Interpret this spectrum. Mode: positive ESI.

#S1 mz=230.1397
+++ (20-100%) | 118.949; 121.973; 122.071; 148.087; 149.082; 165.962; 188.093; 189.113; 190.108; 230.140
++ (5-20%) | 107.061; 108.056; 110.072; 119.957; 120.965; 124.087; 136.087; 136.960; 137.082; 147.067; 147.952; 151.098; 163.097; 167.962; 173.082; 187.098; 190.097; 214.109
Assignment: Composition C12H16N5+; not identified further. This ion alone may not settle the call. Estimated probability 0.90. Elutes at 7.4 min.
Peak formulas, by exact mass: 230.140 = C12H16N5+ precursor; 214.109 = C11H12N5+ (CH4 lost); 190.108 = C9H12N5+ (C3H4 lost); 189.113 = C10H13N4+ (C2H3N lost); 188.093 = C9H10N5+ (C3H6 lost); 187.098 = C10H11N4+ (C2H5N lost); 173.082 = C9H9N4+ (C3H7N lost); 163.097 = C8H11N4+ (C4H5N lost); 151.098 = C7H11N4+ (C5H5N lost); 149.082 = C7H9N4+ (C5H7N lost); 148.087 = C8H10N3+ (C4H6N2 lost); 147.067 = C7H7N4+ (C5H9N lost); 137.082 = C6H9N4+ (C6H7N lost); 136.087 = C7H10N3+ (C5H6N2 lost); 124.087 = C6H10N3+; 122.071 = C6H8N3+; 110.072 = C5H8N3+; 108.056 = C5H6N3+; 107.061 = C6H7N2+

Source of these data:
Organism: Homo sapiens
Instrument: Q Exactive
Study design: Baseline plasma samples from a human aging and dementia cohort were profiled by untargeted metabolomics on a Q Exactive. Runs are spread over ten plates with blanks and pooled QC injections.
Material: blood plasma
Title: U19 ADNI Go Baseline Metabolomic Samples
